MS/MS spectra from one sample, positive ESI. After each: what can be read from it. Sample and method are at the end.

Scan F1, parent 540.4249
peak_list = {283.2621: (35, "C18H35O2+"), 340.3195: (100, "C21H42NO2+"), 341.3227: 27, 366.3394: 4, 367.3434: 4, 540.4264: (9, "precursor")}
-> Composition C31H58NO6+; not identified further. (p = 0.96). Retention time: 7.5 min.

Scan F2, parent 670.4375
peak_list = {187.1091: 4, 231.1686: 7, 246.1467: 3, 256.1289: (15, "C11H18N3O4+"), 266.2114: (100, "C16H28NO2+"), 267.2127: 14, 274.1387: (5, "C11H20N3O5+"), 318.2002: 3, 335.2312: 33, 336.2361: 5, 353.2439: (6, "C19H33N2O4+"), 394.2717: 5, 404.2524: (19, "C22H34N3O4+"), 422.2678: (16, "C24H38O6+•"), 423.2724: 4, 667.3947: 5}
-> C33H60N5O9+; most likely C33H59N5O9 as [M+H]+. No structure assigned. Likely class: Peptidomimetics. (p = 0.94). Retention time: 6.4 min.
Possible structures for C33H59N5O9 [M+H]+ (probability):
  26% Stephensiolide I, CCCCCCCCCCCC(=O)NC1C(=O)NC(CO)C(=O)NC(CO)C(=O)NC(C(C)C)C(=O)NC(C(C)CC)C(=O)OC1C
  74% other

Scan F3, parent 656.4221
peak_list = {187.1074: (5, "C8H15N2O3+"), 210.1187: 4, 217.1537: (6, "C10H21N2O3+"), 256.1291: (14, "C11H18N3O4+"), 266.2115: (100, "C16H28NO2+"), 267.2136: 17, 274.1425: 4, 335.2327: (31, "C19H31N2O3+"), 336.2327: (6, "C23H30NO+"), 353.2451: 8, 386.2487: (4, "C15H36N3O8+"), 404.2520: 17, 422.2668: (12, "C24H38O6+•"), 423.2700: 3}
-> C32H58N5O9+; most likely C32H57N5O9 as [M+H]+. No structure assigned. Likely class: Peptidomimetics. (p = 0.94). Retention time: 6.1 min.
Possible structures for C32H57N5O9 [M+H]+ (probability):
  12% Stephensiolide G, CCCCCCCCCCCC(=O)NC1C(=O)NC(CO)C(=O)NC(CO)C(=O)NC(C(C)C)C(=O)NC(C(C)C)C(=O)OC1C
  88% other

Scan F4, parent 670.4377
peak_list = {187.1085: (5, "C8H15N2O3+"), 231.1705: (11, "C11H23N2O3+"), 246.1433: 3, 256.1283: (15, "C11H18N3O4+"), 266.2113: (100, "C16H28NO2+"), 267.2155: 19, 335.2323: (32, "C19H31N2O3+"), 336.2349: 8, 353.2420: 9, 386.2472: 4, 394.2701: 4, 404.2549: (20, "C22H34N3O4+"), 405.2521: 6, 422.2661: 15, 423.2688: 5}
-> C33H60N5O9+; most likely C33H59N5O9 as [M+H]+. No structure assigned. Likely class: Peptidomimetics. (p = 0.95). Retention time: 6.3 min.
Possible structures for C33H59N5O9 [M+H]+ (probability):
  26% Stephensiolide I, CCCCCCCCCCCC(=O)NC1C(=O)NC(CO)C(=O)NC(CO)C(=O)NC(C(C)C)C(=O)NC(C(C)CC)C(=O)OC1C
  74% other

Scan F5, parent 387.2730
peak_list = {178.1189: 13, 186.1538: 5, 200.1094: 4, 205.1317: (100, "C10H18N2NaO+"), 206.1322: 14, 285.1703: 4, 294.9041: 5, 316.0143: 4, 323.0154: 4}
-> Composition C20H36N4NaO2+; not identified further. (p = 0.98). Retention time: 3.6 min.

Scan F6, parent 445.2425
peak_list = {154.0400: 10, 173.0787: 81, 173.1100: 11, 174.0843: 10, 199.0967: (10, "C10H15O4+"), 200.1007: 11, 207.0045: 9, 217.1071: (100, "C10H17O5+"), 218.1144: 32, 237.1473: (15, "C14H21O3+"), 255.1597: (77, "C14H23O4+"), 256.1558: 13, 270.9233: 9, 345.1499: 44, 346.1509: 16, 351.0364: 8, 370.3089: 15, 445.2451: (38, "precursor")}
-> Composition C22H37O9+; not identified further. This ion alone may not settle the call. (p = 0.93). Retention time: 5.8 min.

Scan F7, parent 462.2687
peak_list = {173.0815: (45, "C8H13O4+"), 187.0773: 5, 211.1359: (10, "C15H17N+•"), 217.1061: (100, "C10H17O5+"), 219.0976: 5, 220.0282: 7, 224.0428: 5, 255.1564: 58, 256.1639: 14, 273.1723: 16, 291.1363: 5, 319.2241: 6, 345.1549: (40, "C16H25O8+"), 346.1528: 15, 401.2179: (19, "C20H33O8+ (loss of C2H7NO)"), 445.2448: (87, "C22H37O9+ (loss of NH3)"), 446.2400: (22, "C21H36NO9+ (loss of CH4)"), 447.2552: 16}
-> Composition C22H40NO9+; not identified further. Likely class: Carboxylic acids and derivatives. (p = 0.96). Retention time: 5.8 min.

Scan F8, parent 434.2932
peak_list = {179.0373: (90, "C6H11O4S+"), 180.0391: 8, 181.0330: 8, 196.0637: (15, "C6H14NO4S+"), 237.2206: (6, "C16H29O+"), 239.2366: (5, "C16H31O+"), 252.2670: 5, 256.2637: (21, "C16H34NO+"), 257.2599: 4, 280.2640: (16, "C18H34NO+"), 282.2673: 4, 312.2325: (5, "C21H30NO+"), 313.2728: (24, "C19H37O3+"), 314.2717: 4, 326.2680: (100, "C19H36NO3+"), 327.2718: 13, 330.2460: (4, "C18H36NO2S+"), 358.2405: (34, "C19H36NO3S+ (loss of C3H8O2)")}
-> C22H44NO5S+; most likely C22H43NO5S as [M+H]+. No structure assigned. Likely class: Carboxylic acids and derivatives. (p = 0.94). Retention time: 7.0 min.

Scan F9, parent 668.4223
peak_list = {187.1073: (5, "C8H15N2O3+"), 194.0945: 3, 231.1700: (14, "C11H23N2O3+"), 236.2027: 3, 238.1209: 3, 246.1422: 3, 256.1305: 20, 264.1959: (100, "C16H26NO2+"), 265.1985: 24, 333.2159: (41, "C19H29N2O3+"), 334.2199: 10, 351.2268: (12, "C19H31N2O4+"), 384.2239: 4, 392.2512: 6, 402.2383: (26, "C22H32N3O4+"), 403.2384: (5, "C14H35N4O9+"), 420.2475: (15, "C22H34N3O5+"), 421.2510: 5}
-> C33H58N5O9+; most likely C33H57N5O9 as [M+H]+. No structure assigned. Likely class: Peptidomimetics. (p = 0.94). Retention time: 6.0 min.
Possible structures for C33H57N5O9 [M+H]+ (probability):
  27% Stephensiolide F, CCCCCCC=CCCCC(=O)NC1C(=O)NC(CO)C(=O)NC(CO)C(=O)NC(C(C)C)C(=O)NC(C(C)CC)C(=O)OC1C
  73% other

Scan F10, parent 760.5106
peak_list = {184.0735: 60, 185.0759: 5, 239.2390: 7, 313.2731: (6, "C19H37O3+"), 326.2671: 3, 337.2699: 4, 350.2686: 4, 575.5020: (100, "C37H67O4+"), 576.5045: 36, 577.5144: 3, 621.4971: 3}
-> Level 3: PS 34:2 | C40H74NO10P | [M+H]+. Retention time: 7.9 min.

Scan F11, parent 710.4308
peak_list = {339.9275: 2, 341.6642: 2, 379.2491: 2, 388.8156: 3, 411.0567: 2, 430.2833: 2, 498.2833: 6, 518.1155: 2, 551.3391: 5, 575.0762: 2, 597.3460: 26, 598.3505: 6, 634.3431: 2, 650.3864: 3, 667.4036: (3, "C36H51F2N7O3+•"), 692.4188: (3, "C37H52F2N9O2+ (loss of H2O)"), 708.3373: 3, 710.4310: (100, "precursor")}
-> Best formula C37H53F2N9O3 as [M+H]+; not identified further. Retention time: 6.2 min.

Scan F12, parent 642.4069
peak_list = {194.0918: (8, "C9H12N3O2+"), 210.1241: (12, "C10H16N3O2+"), 231.1679: 11, 238.1785: (100, "C12H22N4O+•"), 239.1879: 16, 240.0895: 5, 256.1320: (10, "C16H18NO2+"), 257.1322: (7, "C20H17+"), 274.1344: 5, 307.1988: 30, 308.2055: (11, "C14H30NO6+"), 322.1476: 5, 325.2166: (11, "C22H29O2+"), 326.2142: 5, 359.2196: 5, 376.2219: (16, "C20H30N3O4+"), 377.2239: 5, 394.2317: (18, "C20H32N3O5+")}
-> C31H56N5O9+; most likely C31H55N5O9 as [M+H]+. No structure assigned. Likely class: Peptidomimetics. (p = 0.94). Retention time: 5.7 min.
Possible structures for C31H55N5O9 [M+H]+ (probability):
  16% Stephensiolide D, CCCCCCCCCC(=O)NC1C(=O)NC(CO)C(=O)NC(CO)C(=O)NC(C(C)C)C(=O)NC(C(C)CC)C(=O)OC1C
  84% other

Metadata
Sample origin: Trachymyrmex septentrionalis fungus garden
Instrument: maXis
Sample: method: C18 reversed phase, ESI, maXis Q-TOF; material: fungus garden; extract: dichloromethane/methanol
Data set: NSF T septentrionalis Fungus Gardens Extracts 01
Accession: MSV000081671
